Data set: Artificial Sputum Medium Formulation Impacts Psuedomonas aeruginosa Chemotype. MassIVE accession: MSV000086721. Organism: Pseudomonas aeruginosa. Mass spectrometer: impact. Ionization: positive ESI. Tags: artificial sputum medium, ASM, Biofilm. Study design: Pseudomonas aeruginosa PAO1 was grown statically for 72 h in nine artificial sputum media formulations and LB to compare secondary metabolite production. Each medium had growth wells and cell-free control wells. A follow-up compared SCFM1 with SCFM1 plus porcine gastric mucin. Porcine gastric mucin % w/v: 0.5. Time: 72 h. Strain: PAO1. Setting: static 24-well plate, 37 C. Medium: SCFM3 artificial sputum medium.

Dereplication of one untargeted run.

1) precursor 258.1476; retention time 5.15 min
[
m/z:130.0662 rel_int:4
m/z:132.0440 rel_int:7 ion:C8H6NO+
m/z:144.0440 rel_int:10 ion:C9H6NO+
m/z:146.0596 rel_int:11 ion:C9H8NO+
m/z:156.0805 rel_int:6 ion:C11H10N+
m/z:158.0595 rel_int:24 ion:C10H8NO+
m/z:159.0669 rel_int:35 ion:C10H9NO+•
m/z:160.0744 rel_int:9 ion:C10H10NO+
m/z:162.0540 rel_int:11 ion:C9H8NO2+
m/z:171.0670 rel_int:4
m/z:172.0747 rel_int:15 ion:C11H10NO+
m/z:174.0542 rel_int:9 ion:C10H8NO2+
m/z:175.0613 rel_int:8
m/z:183.0672 rel_int:14 ion:C12H9NO+•
m/z:184.0748 rel_int:52 ion:C12H10NO+
m/z:185.0809 rel_int:14
m/z:186.0539 rel_int:10 ion:C11H8NO2+
m/z:188.0697 rel_int:5 ion:C11H10NO2+
m/z:198.0902 rel_int:83 ion:C13H12NO+
m/z:199.0956 rel_int:15
m/z:212.1062 rel_int:15 ion:C14H14NO+
m/z:226.1218 rel_int:6 ion:C15H16NO+
m/z:240.1372 rel_int:5 ion:C16H18NO+
m/z:258.1478 rel_int:100 ion:C16H20NO2+ precursor
]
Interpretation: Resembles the [M+H]+ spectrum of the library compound (CCCCCC=CCc1c(C)c(O)c2ccccc2[n+]1[O-], m/z 286.1802); the precursor differs by -C2H4. 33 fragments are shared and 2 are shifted. So [M+H]+ of C16H19NO2.

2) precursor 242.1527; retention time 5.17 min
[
m/z:98.9756 rel_int:8
m/z:158.0597 rel_int:6 ion:C10H8NO+
m/z:159.0671 rel_int:100 ion:C10H9NO+•
m/z:160.0714 rel_int:12
m/z:172.0745 rel_int:19 ion:C11H10NO+
m/z:173.0808 rel_int:4
m/z:184.0750 rel_int:17 ion:C12H10NO+
m/z:185.0825 rel_int:5
m/z:186.0885 rel_int:7
m/z:198.0899 rel_int:16 ion:C13H12NO+
m/z:199.0970 rel_int:8
m/z:210.0770 rel_int:4
m/z:242.1525 rel_int:93 ion:C16H20NO+ precursor
]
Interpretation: The ion is C16H20NO+. (p = 1.00)

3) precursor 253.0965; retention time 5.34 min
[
m/z:180.0794 rel_int:6 ion:C13H10N+
m/z:208.0737 rel_int:9 ion:C14H10NO+
m/z:209.0603 rel_int:10 ion:C14H9O2+
m/z:223.0853 rel_int:6 ion:C14H11N2O+
m/z:235.0862 rel_int:13 ion:C15H11N2O+
m/z:238.0723 rel_int:100 ion:C14H10N2O2+•
m/z:239.0768 rel_int:6
m/z:253.0979 rel_int:14 ion:C15H13N2O2+ precursor
]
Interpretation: C15H13N2O2+; most likely C15H12N2O2 as [M+H]+. No structure assigned. (p = 0.97).
Possible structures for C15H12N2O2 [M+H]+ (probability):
1-amino-4-(methylamino)anthracene-9,10-dione, CNc1ccc(N)c2c1C(=O)c1ccccc1C2=O, p=35%
1,3-diamino-2-methylanthracene-9,10-dione, Cc1c(N)cc2c(c1N)C(=O)c1ccccc1C2=O, p=3%
1-amino-2-(methylamino)anthracene-9,10-dione, CNc1ccc2c(c1N)C(=O)c1ccccc1C2=O, p=3%
something else, p=59%

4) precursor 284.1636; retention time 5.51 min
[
m/z:145.0529 rel_int:10 ion:C9H7NO+•
m/z:159.0671 rel_int:13 ion:C10H9NO+•
m/z:170.0575 rel_int:3
m/z:171.0680 rel_int:16 ion:C11H9NO+•
m/z:172.0750 rel_int:70 ion:C11H10NO+
m/z:173.0820 rel_int:6
m/z:175.0624 rel_int:3
m/z:183.0669 rel_int:3
m/z:184.0759 rel_int:12 ion:C12H10NO+
m/z:185.0844 rel_int:6
m/z:186.0909 rel_int:5 ion:C12H12NO+
m/z:196.0743 rel_int:10 ion:C13H10NO+
m/z:197.0799 rel_int:4
m/z:198.0911 rel_int:4 ion:C13H12NO+
m/z:199.0613 rel_int:10 ion:C12H9NO2+•
m/z:200.0702 rel_int:12 ion:C12H10NO2+
m/z:208.0748 rel_int:8
m/z:209.0780 rel_int:4
m/z:210.0897 rel_int:4 ion:C14H12NO+
m/z:212.0722 rel_int:4
m/z:213.0784 rel_int:3
m/z:214.0866 rel_int:21 ion:C13H12NO2+
m/z:226.0839 rel_int:4 ion:C14H12NO2+
m/z:237.0530 rel_int:3
m/z:256.1695 rel_int:8 ion:C17H22NO+
m/z:284.1638 rel_int:100 ion:C18H22NO2+ precursor
]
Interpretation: C18H22NO2+; most likely C18H21NO2 as [M+H]+. No structure assigned. (p = 0.93)

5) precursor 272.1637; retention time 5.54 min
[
m/z:130.0649 rel_int:8 ion:C9H8N+
m/z:132.0429 rel_int:13 ion:C8H6NO+
m/z:142.0666 rel_int:5
m/z:144.0469 rel_int:12
m/z:158.0600 rel_int:12 ion:C10H8NO+
m/z:159.0667 rel_int:32 ion:C10H9NO+•
m/z:160.0743 rel_int:8 ion:C10H10NO+
m/z:162.0549 rel_int:18 ion:C9H8NO2+
m/z:170.0620 rel_int:4
m/z:171.0665 rel_int:7
m/z:172.0750 rel_int:34 ion:C11H10NO+
m/z:173.0826 rel_int:19 ion:C11H11NO+•
m/z:174.0539 rel_int:5 ion:C10H8NO2+
m/z:175.0612 rel_int:9
m/z:176.0705 rel_int:6 ion:C10H10NO2+
m/z:183.0670 rel_int:11 ion:C12H9NO+•
m/z:184.0750 rel_int:28 ion:C12H10NO+
m/z:185.0820 rel_int:9
m/z:188.0710 rel_int:13 ion:C11H10NO2+
m/z:197.0798 rel_int:10
m/z:198.0905 rel_int:100 ion:C13H12NO+
m/z:199.0958 rel_int:12
m/z:200.0711 rel_int:7 ion:C12H10NO2+
m/z:202.0852 rel_int:7 ion:C12H12NO2+
m/z:212.1070 rel_int:30 ion:C14H14NO+
m/z:213.1127 rel_int:7
m/z:226.1225 rel_int:10 ion:C15H16NO+
m/z:240.1360 rel_int:6 ion:C16H18NO+
m/z:254.1540 rel_int:4 ion:C17H20NO+
m/z:256.1305 rel_int:6
m/z:272.1635 rel_int:92 ion:C17H22NO2+ precursor
]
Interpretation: C17H22NO2+; most likely C17H21NO2 as [M+H]+. No structure assigned. Class: Quinolines and derivatives. (p = 0.96).
Possible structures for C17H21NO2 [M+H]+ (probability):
HMHQ-N-oxide:db, CCCCC=CCc1c(C)c(O)c2ccccc2[n+]1[O-], p=14%
CCCCCCC=Cc1cc(=O)c2ccccc2n1O (in silico), p=11%
something else, p=75%

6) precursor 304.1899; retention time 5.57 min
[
m/z:132.0445 rel_int:5 ion:C8H6NO+
m/z:144.0452 rel_int:4 ion:C9H6NO+
m/z:146.0597 rel_int:6 ion:C9H8NO+
m/z:158.0588 rel_int:4 ion:C10H8NO+
m/z:159.0691 rel_int:11
m/z:160.0745 rel_int:5
m/z:162.0541 rel_int:7 ion:C9H8NO2+
m/z:172.0750 rel_int:7 ion:C11H10NO+
m/z:174.0534 rel_int:7 ion:C10H8NO2+
m/z:175.0612 rel_int:8
m/z:183.0663 rel_int:4
m/z:184.0756 rel_int:11
m/z:185.0836 rel_int:6
m/z:186.0557 rel_int:4
m/z:198.0900 rel_int:22
m/z:199.0957 rel_int:5
m/z:240.1378 rel_int:5 ion:C16H18NO+
m/z:286.1790 rel_int:100 ion:C18H24NO2+
m/z:287.1825 rel_int:18
m/z:304.1917 rel_int:4 ion:C18H26NO3+ precursor
]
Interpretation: Tentative composition C18H26NO3+. (p = 0.61)

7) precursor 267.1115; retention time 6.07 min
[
m/z:145.0519 rel_int:12 ion:C9H7NO+•
m/z:156.0794 rel_int:5 ion:C11H10N+
m/z:158.0593 rel_int:10 ion:C10H8NO+
m/z:159.0673 rel_int:77 ion:C10H9NO+•
m/z:160.0735 rel_int:10
m/z:172.0752 rel_int:16 ion:C11H10NO+
m/z:179.0720 rel_int:7
m/z:183.0669 rel_int:58 ion:C12H9NO+•
m/z:184.0743 rel_int:35 ion:C12H10NO+
m/z:185.0818 rel_int:9
m/z:196.0751 rel_int:32 ion:C13H10NO+
m/z:197.0816 rel_int:16 ion:C13H11NO+•
m/z:198.0903 rel_int:16 ion:C13H12NO+
m/z:207.0664 rel_int:8
m/z:210.0901 rel_int:100 ion:C14H12NO+
m/z:211.0967 rel_int:42
m/z:212.1041 rel_int:9
m/z:224.0701 rel_int:8 ion:C14H10NO2+
m/z:224.1055 rel_int:9 ion:C15H14NO+
m/z:225.0764 rel_int:13 ion:C14H11NO2+•
m/z:225.1139 rel_int:6
m/z:235.0623 rel_int:11 ion:C15H9NO2+•
m/z:235.0858 rel_int:40 ion:C15H11N2O+
m/z:251.0801 rel_int:10 ion:C15H11N2O2+
m/z:252.0881 rel_int:96 ion:C15H12N2O2+•
m/z:253.0914 rel_int:12
m/z:267.1118 rel_int:7 ion:C16H15N2O2+ precursor
]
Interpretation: Formula C16H14N2O2 ([M+H]+), rings plus double bonds: 11. No structure assigned.

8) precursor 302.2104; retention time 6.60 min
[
m/z:120.0442 rel_int:3 ion:C7H6NO+
m/z:144.0437 rel_int:4 ion:C9H6NO+
m/z:146.0591 rel_int:5 ion:C9H8NO+
m/z:147.0663 rel_int:5
m/z:158.0644 rel_int:6
m/z:159.0670 rel_int:48 ion:C10H9NO+•
m/z:160.0727 rel_int:4
m/z:162.0550 rel_int:12 ion:C9H8NO2+
m/z:172.0758 rel_int:8 ion:C11H10NO+
m/z:173.0812 rel_int:4
m/z:174.0544 rel_int:3 ion:C10H8NO2+
m/z:175.0616 rel_int:54 ion:C10H9NO2+•
m/z:178.0498 rel_int:5
m/z:179.0001 rel_int:2
m/z:186.0540 rel_int:4
m/z:186.0927 rel_int:9
m/z:188.0701 rel_int:10 ion:C11H10NO2+
m/z:200.1063 rel_int:3 ion:C13H14NO+
m/z:202.0859 rel_int:4 ion:C12H12NO2+
m/z:214.0845 rel_int:8
m/z:214.1197 rel_int:4
m/z:256.1295 rel_int:2
m/z:284.1982 rel_int:3 ion:C19H26NO+
m/z:286.1795 rel_int:5 ion:C18H24NO2+
m/z:300.1990 rel_int:2
m/z:300.2190 rel_int:3
m/z:302.2105 rel_int:100 ion:C19H28NO2+ precursor
]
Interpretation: C19H28NO2+; most likely C19H27NO2 as [M+H]+. No structure assigned. Class: Quinolines and derivatives. (p = 0.98).
Possible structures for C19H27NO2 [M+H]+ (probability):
CCCCCCCCCCc1cc(O)c2ccccc2[n+]1[O-] (in silico), p=8%
3-decyl-4-hydroxy-1H-quinolin-2-one, CCCCCCCCCCc1c(O)c2ccccc2[nH]c1=O, p=4%
something else, p=88%
